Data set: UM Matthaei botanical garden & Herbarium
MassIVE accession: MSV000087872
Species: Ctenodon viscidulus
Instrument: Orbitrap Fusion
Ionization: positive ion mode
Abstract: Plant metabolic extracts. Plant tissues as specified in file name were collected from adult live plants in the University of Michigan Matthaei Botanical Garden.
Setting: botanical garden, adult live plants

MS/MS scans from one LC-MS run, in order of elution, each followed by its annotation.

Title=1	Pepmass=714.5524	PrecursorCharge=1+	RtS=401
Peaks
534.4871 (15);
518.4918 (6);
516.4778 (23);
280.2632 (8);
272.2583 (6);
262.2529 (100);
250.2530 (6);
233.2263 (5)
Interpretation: Likely formula C40H75NO9 ([M+H]+, ion C40H76NO9+). Confidence 0.98.
Peak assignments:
- 233.2263 C17H29+
- 250.2530 C17H32N+
- 262.2529 C18H32N+
- 272.2583 C16H34NO2+
- 280.2632 C18H34NO+
- 516.4778 C34H62NO2+ loss of C6H14O7
- 518.4918 C34H64NO2+ loss of C6H12O7
- 534.4871 C34H64NO3+ loss of C6H12O6

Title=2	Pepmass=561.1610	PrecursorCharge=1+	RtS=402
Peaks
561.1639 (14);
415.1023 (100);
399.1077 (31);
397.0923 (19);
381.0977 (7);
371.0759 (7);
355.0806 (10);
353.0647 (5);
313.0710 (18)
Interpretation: C27H28O13, [M+H]+: CC1OC(c2c(O)cc3oc(-c4ccc(O)cc4)cc(=O)c3c2O)C(OC2OC(C)C(O)C(O)C2O)C(O)C1=O or an isomer (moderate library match).
Peak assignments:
- 313.0710 C17H13O6+
- 353.0647 C19H13O7+
- 371.0759 C19H15O8+ loss of C8H14O5
- 397.0923 C21H17O8+ loss of C6H12O5
- 415.1023 C21H19O9+ loss of C6H10O4
- 561.1639 C27H29O13+ (precursor)

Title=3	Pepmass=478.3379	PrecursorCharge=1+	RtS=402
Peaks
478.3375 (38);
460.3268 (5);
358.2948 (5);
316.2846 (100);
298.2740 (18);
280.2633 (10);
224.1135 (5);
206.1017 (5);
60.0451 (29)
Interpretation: The ion is C24H48NO8+. Confidence 0.96.
Peak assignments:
- 60.0451 C2H6NO+
- 206.1017 C8H16NO5+
- 224.1135 C8H18NO6+
- 280.2633 C18H34NO+ loss of C6H14O7
- 298.2740 C18H36NO2+ loss of C6H12O6
- 316.2846 C18H38NO3+ loss of C6H10O5
- 358.2948 C20H40NO4+ loss of C4H8O4
- 460.3268 C24H46NO7+ loss of H2O
- 478.3375 C24H48NO8+ (precursor)

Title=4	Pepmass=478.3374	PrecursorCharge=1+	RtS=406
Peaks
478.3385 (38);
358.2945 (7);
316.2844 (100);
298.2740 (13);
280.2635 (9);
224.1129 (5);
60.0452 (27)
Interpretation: The ion is C24H48NO8+. Confidence 0.96.
Peak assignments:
- 60.0452 C2H6NO+
- 224.1129 C8H18NO6+
- 280.2635 C18H34NO+ loss of C6H14O7
- 298.2740 C18H36NO2+ loss of C6H12O6
- 316.2844 C18H38NO3+ loss of C6H10O5
- 358.2945 C20H40NO4+ loss of C4H8O4
- 478.3385 C24H48NO8+ (precursor)

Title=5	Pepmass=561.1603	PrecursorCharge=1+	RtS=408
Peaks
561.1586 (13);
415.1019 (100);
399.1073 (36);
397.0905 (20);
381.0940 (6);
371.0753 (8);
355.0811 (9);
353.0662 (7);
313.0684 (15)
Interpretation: Level 3: C27H28O13 | [M+H]+ | CC1OC(c2c(O)cc3oc(-c4ccc(O)cc4)cc(=O)c3c2O)C(OC2OC(C)C(O)C(O)C2O)C(O)C1=O or isomer.
Peak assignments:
- 353.0662 C19H13O7+
- 371.0753 C19H15O8+ loss of C8H14O5
- 397.0905 C21H17O8+ loss of C6H12O5
- 415.1019 C21H19O9+ loss of C6H10O4
- 561.1586 C27H29O13+ (precursor)

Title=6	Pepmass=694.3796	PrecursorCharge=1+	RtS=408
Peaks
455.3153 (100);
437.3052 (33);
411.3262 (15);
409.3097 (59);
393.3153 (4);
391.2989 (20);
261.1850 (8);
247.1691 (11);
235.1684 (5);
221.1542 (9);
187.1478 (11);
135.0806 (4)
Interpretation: Likely formula C36H52O12 ([M+NH4]+, ion C36H56NO12+). Confidence 0.99.
Peak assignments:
- 135.0806 C9H11O+
- 187.1478 C14H19+
- 221.1542 C14H21O2+
- 235.1684 C15H23O2+
- 247.1691 C16H23O2+
- 261.1850 C17H25O2+
- 391.2989 C28H39O+
- 393.3153 C28H41O+
- 409.3097 C28H41O2+
- 411.3262 C28H43O2+
- 437.3052 C29H41O3+
- 455.3153 C29H43O4+

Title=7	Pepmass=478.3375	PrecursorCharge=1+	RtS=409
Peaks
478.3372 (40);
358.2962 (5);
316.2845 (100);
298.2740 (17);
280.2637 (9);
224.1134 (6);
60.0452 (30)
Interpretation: The ion is C24H48NO8+. Confidence 0.96.
Peak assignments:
- 60.0452 C2H6NO+
- 224.1134 C8H18NO6+
- 280.2637 C18H34NO+ loss of C6H14O7
- 298.2740 C18H36NO2+ loss of C6H12O6
- 316.2845 C18H38NO3+ loss of C6H10O5
- 358.2962 C20H40NO4+ loss of C4H8O4
- 478.3372 C24H48NO8+ (precursor)

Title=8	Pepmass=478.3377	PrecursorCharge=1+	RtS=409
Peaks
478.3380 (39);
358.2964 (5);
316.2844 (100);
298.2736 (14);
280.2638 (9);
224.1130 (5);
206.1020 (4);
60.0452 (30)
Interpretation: The ion is C24H48NO8+. Confidence 0.96.
Peak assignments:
- 60.0452 C2H6NO+
- 206.1020 C8H16NO5+
- 224.1130 C8H18NO6+
- 280.2638 C18H34NO+ loss of C6H14O7
- 298.2736 C18H36NO2+ loss of C6H12O6
- 316.2844 C18H38NO3+ loss of C6H10O5
- 358.2964 C20H40NO4+ loss of C4H8O4
- 478.3380 C24H48NO8+ (precursor)

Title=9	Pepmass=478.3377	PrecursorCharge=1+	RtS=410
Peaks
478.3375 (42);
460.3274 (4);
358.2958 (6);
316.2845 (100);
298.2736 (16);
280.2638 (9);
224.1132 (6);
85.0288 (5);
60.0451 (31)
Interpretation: The ion is C24H48NO8+. Confidence 0.96.
Peak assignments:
- 60.0451 C2H6NO+
- 85.0288 C4H5O2+
- 224.1132 C8H18NO6+
- 280.2638 C18H34NO+ loss of C6H14O7
- 298.2736 C18H36NO2+ loss of C6H12O6
- 316.2845 C18H38NO3+ loss of C6H10O5
- 358.2958 C20H40NO4+ loss of C4H8O4
- 460.3274 C24H46NO7+ loss of H2O
- 478.3375 C24H48NO8+ (precursor)

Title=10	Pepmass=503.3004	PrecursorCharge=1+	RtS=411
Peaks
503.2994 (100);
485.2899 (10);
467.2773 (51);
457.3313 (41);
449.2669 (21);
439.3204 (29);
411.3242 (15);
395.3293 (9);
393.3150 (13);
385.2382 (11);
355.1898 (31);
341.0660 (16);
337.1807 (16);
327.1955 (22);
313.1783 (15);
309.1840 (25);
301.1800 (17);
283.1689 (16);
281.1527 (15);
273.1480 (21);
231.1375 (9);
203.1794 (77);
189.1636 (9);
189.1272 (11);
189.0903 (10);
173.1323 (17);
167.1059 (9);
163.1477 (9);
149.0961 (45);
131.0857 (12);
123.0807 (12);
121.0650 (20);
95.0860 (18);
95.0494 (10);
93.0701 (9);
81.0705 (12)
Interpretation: The ion is C29H43O7+. Confidence 0.98.
Peak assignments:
- 81.0705 C6H9+
- 93.0701 C7H9+
- 95.0494 C6H7O+
- 95.0860 C7H11+
- 121.0650 C8H9O+
- 123.0807 C8H11O+
- 131.0857 C10H11+
- 149.0961 C10H13O+
- 163.1477 C12H19+
- 167.1059 C10H15O2+
- 173.1323 C13H17+
- 189.0903 C12H13O2+
- 189.1272 C13H17O+
- 189.1636 C14H21+
- 203.1794 C15H23+
- 231.1375 C15H19O2+
- 273.1480 C17H21O3+
- 281.1527 C19H21O2+
- 283.1689 C19H23O2+
- 301.1800 C19H25O3+
- 309.1840 C21H25O2+ loss of C8H18O5
- 327.1955 C21H27O3+ loss of C8H16O4
- 355.1898 C22H27O4+ loss of C7H16O3
- 385.2382 C24H33O4+ loss of C5H10O3
- 449.2669 C29H37O4+ loss of 3 H2O
- 467.2773 C29H39O5+ loss of 2 H2O
- 485.2899 C29H41O6+ loss of H2O
- 503.2994 C29H43O7+ (precursor)

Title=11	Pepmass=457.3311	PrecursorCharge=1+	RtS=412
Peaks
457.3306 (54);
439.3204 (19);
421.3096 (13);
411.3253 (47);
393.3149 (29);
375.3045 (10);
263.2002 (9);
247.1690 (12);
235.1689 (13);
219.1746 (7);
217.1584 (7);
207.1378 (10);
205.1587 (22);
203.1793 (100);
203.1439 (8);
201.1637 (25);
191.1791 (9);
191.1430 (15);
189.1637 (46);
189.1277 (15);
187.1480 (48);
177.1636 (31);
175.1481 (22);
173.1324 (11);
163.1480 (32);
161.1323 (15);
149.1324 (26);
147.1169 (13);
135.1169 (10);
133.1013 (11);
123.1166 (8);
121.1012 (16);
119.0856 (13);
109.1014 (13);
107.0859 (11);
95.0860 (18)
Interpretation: Level 3: related to the [M+H]+ ion of Maslinic acid, CC1(C)CCC2(C(=O)O)CCC3(C)C(=CCC4C5(C)CC(O)C(O)C(C)(C)C5CCC43C)C2C1, with -CH4 (-16.0313 Da). Ion C29H45O4+, neutral C29H44O4. The scaffold is a hypothesis.
Peak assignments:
- 95.0860 C7H11+
- 107.0859 C8H11+
- 109.1014 C8H13+
- 119.0856 C9H11+
- 121.1012 C9H13+
- 123.1166 C9H15+
- 133.1013 C10H13+
- 135.1169 C10H15+
- 147.1169 C11H15+
- 149.1324 C11H17+
- 161.1323 C12H17+
- 163.1480 C12H19+
- 173.1324 C13H17+
- 175.1481 C13H19+
- 177.1636 C13H21+
- 187.1480 C14H19+
- 189.1277 C13H17O+
- 189.1637 C14H21+
- 191.1430 C13H19O+
- 191.1791 C14H23+
- 201.1637 C15H21+
- 203.1439 C14H19O+
- 203.1793 C15H23+
- 205.1587 C14H21O+
- 219.1746 C15H23O+
- 375.3045 C28H39+ loss of CH6O4
- 393.3149 C28H41O+ loss of CH2O2 + H2O
- 411.3253 C28H43O2+ loss of CH2O2
- 421.3096 C29H41O2+ loss of 2 H2O
- 457.3306 C29H45O4+ (precursor)

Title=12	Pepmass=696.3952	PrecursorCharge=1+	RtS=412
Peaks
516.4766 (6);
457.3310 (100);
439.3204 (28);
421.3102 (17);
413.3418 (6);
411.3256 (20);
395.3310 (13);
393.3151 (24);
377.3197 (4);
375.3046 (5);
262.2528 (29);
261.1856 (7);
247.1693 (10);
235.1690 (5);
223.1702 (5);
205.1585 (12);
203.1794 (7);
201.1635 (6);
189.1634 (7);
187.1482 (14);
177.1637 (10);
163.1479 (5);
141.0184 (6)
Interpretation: The ion is C36H58NO12+. Confidence 0.96.
Peak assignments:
- 141.0184 C6H5O4+
- 163.1479 C12H19+
- 177.1637 C13H21+
- 187.1482 C14H19+
- 189.1634 C14H21+
- 201.1635 C15H21+
- 203.1794 C15H23+
- 205.1585 C14H21O+
- 223.1702 C14H23O2+
- 235.1690 C15H23O2+
- 247.1693 C16H23O2+
- 261.1856 C17H25O2+
- 262.2528 C18H32N+
- 375.3046 C28H39+
- 377.3197 C28H41+
- 393.3151 C28H41O+
- 395.3310 C28H43O+
- 411.3256 C28H43O2+
- 413.3418 C28H45O2+
- 421.3102 C29H41O2+
- 439.3204 C29H43O3+
- 457.3310 C29H45O4+

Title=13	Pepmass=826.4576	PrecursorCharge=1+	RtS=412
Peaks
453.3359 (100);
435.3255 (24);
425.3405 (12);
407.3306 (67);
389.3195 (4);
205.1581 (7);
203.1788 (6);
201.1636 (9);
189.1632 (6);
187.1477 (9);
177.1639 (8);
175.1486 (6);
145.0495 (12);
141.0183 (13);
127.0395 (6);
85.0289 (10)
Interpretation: Likely formula C42H64O15 ([M+NH4]+, ion C42H68NO15+). Confidence 0.99.
Peak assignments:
- 85.0289 C4H5O2+
- 127.0395 C6H7O3+
- 141.0183 C6H5O4+
- 145.0495 C6H9O4+
- 175.1486 C13H19+
- 177.1639 C13H21+
- 187.1477 C14H19+
- 189.1632 C14H21+
- 201.1636 C15H21+
- 203.1788 C15H23+
- 205.1581 C14H21O+
- 389.3195 C29H41+
- 407.3306 C29H43O+
- 425.3405 C29H45O2+
- 435.3255 C30H43O2+
- 453.3359 C30H45O3+

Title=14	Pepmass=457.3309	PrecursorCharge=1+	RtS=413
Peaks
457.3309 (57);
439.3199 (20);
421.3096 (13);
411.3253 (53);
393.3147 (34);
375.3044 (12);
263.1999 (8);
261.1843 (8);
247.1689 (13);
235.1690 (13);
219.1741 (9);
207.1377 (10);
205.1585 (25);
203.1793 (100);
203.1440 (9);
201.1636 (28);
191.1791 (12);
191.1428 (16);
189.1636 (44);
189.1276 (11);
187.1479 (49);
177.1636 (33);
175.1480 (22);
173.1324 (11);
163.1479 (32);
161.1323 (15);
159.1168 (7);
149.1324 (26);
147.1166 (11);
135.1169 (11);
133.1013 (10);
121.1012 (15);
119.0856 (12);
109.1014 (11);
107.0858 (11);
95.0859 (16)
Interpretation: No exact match. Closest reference: Maslinic acid, CC1(C)CCC2(C(=O)O)CCC3(C)C(=CCC4C5(C)CC(O)C(O)C(C)(C)C5CCC43C)C2C1 ([M+H]+ 473.3625), shifted by -16.0313 (-CH4). So [M+H]+ of C29H44O4. The formula is firmer than the structure. Co-elutes with 12, which gives this ion as a fragment: possibly formed in the source.
Peak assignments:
- 95.0859 C7H11+
- 107.0858 C8H11+
- 109.1014 C8H13+
- 119.0856 C9H11+
- 121.1012 C9H13+
- 133.1013 C10H13+
- 135.1169 C10H15+
- 147.1166 C11H15+
- 149.1324 C11H17+
- 159.1168 C12H15+
- 161.1323 C12H17+
- 163.1479 C12H19+
- 173.1324 C13H17+
- 175.1480 C13H19+
- 177.1636 C13H21+
- 187.1479 C14H19+
- 189.1276 C13H17O+
- 189.1636 C14H21+
- 191.1428 C13H19O+
- 191.1791 C14H23+
- 201.1636 C15H21+
- 203.1440 C14H19O+
- 203.1793 C15H23+
- 205.1585 C14H21O+
- 219.1741 C15H23O+
- 375.3044 C28H39+ loss of CH6O4
- 393.3147 C28H41O+ loss of CH2O2 + H2O
- 411.3253 C28H43O2+ loss of CH2O2
- 421.3096 C29H41O2+ loss of 2 H2O
- 457.3309 C29H45O4+ (precursor)

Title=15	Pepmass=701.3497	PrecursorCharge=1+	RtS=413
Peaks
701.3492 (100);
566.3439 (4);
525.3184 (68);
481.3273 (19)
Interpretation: The ion is C36H54NaO12+. Confidence 0.95.
Peak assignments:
- 481.3273 C29H46NaO4+
- 525.3184 C30H46NaO6+ loss of C6H8O6
- 701.3492 C36H54NaO12+ (precursor)

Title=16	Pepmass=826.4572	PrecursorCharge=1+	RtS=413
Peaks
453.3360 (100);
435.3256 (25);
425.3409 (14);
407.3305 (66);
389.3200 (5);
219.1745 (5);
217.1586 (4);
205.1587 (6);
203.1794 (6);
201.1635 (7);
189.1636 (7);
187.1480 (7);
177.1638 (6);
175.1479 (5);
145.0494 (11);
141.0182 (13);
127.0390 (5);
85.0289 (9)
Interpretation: Likely formula C42H64O15 ([M+NH4]+, ion C42H68NO15+). Confidence 0.99.
Peak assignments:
- 85.0289 C4H5O2+
- 127.0390 C6H7O3+
- 141.0182 C6H5O4+
- 145.0494 C6H9O4+
- 175.1479 C13H19+
- 177.1638 C13H21+
- 187.1480 C14H19+
- 189.1636 C14H21+
- 201.1635 C15H21+
- 203.1794 C15H23+
- 205.1587 C14H21O+
- 217.1586 C15H21O+
- 219.1745 C15H23O+
- 389.3200 C29H41+
- 407.3305 C29H43O+
- 425.3409 C29H45O2+
- 435.3256 C30H43O2+
- 453.3360 C30H45O3+

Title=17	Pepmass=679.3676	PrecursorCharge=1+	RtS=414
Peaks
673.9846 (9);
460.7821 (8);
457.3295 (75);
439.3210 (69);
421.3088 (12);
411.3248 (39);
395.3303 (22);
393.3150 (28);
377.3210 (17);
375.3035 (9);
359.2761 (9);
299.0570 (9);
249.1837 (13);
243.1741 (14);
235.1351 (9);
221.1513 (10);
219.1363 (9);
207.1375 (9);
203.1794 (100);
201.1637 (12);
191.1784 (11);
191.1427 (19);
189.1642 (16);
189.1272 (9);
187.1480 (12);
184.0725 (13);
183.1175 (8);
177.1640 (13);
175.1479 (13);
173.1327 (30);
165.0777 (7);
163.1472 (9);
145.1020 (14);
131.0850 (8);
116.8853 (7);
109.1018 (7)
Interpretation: Likely formula C36H54O12 ([M+H]+, ion C36H55O12+). Confidence 0.95.
Peak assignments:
- 109.1018 C8H13+
- 131.0850 C10H11+
- 145.1020 C11H13+
- 173.1327 C13H17+
- 175.1479 C13H19+
- 177.1640 C13H21+
- 183.1175 C14H15+
- 184.0725 C9H12O4+•
- 187.1480 C14H19+
- 189.1272 C13H17O+
- 189.1642 C14H21+
- 191.1427 C13H19O+
- 201.1637 C15H21+
- 203.1794 C15H23+
- 207.1375 C13H19O2+
- 243.1741 C17H23O+
- 375.3035 C28H39+
- 377.3210 C28H41+
- 393.3150 C28H41O+
- 395.3303 C28H43O+
- 411.3248 C28H43O2+
- 421.3088 C29H41O2+
- 439.3210 C29H43O3+
- 457.3295 C29H45O4+

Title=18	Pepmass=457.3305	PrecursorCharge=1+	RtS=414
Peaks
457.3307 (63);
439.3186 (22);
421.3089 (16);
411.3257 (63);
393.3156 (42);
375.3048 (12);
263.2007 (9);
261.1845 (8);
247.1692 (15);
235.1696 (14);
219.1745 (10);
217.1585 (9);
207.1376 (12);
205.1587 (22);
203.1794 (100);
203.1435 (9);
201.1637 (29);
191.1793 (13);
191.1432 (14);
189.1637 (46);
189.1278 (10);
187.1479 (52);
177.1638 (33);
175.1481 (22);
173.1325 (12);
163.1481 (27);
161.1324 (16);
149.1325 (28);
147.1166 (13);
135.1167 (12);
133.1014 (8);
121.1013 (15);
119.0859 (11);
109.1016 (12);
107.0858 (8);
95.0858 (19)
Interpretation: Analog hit: Maslinic acid | CC1(C)CCC2(C(=O)O)CCC3(C)C(=CCC4C5(C)CC(O)C(O)C(C)(C)C5CCC43C)C2C1 | [M+H]+ | delta -16.0313 | -CH4. That gives C29H44O4 ([M+H]+). The scaffold is a hypothesis. Co-elutes with 12, which gives this ion as a fragment: possibly formed in the source.
Peak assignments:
- 95.0858 C7H11+
- 107.0858 C8H11+
- 109.1016 C8H13+
- 119.0859 C9H11+
- 121.1013 C9H13+
- 133.1014 C10H13+
- 135.1167 C10H15+
- 147.1166 C11H15+
- 149.1325 C11H17+
- 161.1324 C12H17+
- 163.1481 C12H19+
- 173.1325 C13H17+
- 175.1481 C13H19+
- 177.1638 C13H21+
- 187.1479 C14H19+
- 189.1278 C13H17O+
- 189.1637 C14H21+
- 191.1432 C13H19O+
- 191.1793 C14H23+
- 201.1637 C15H21+
- 203.1435 C14H19O+
- 203.1794 C15H23+
- 205.1587 C14H21O+
- 219.1745 C15H23O+
- 375.3048 C28H39+ loss of CH6O4
- 393.3156 C28H41O+ loss of CH2O2 + H2O
- 411.3257 C28H43O2+ loss of CH2O2
- 421.3089 C29H41O2+ loss of 2 H2O
- 457.3307 C29H45O4+ (precursor)
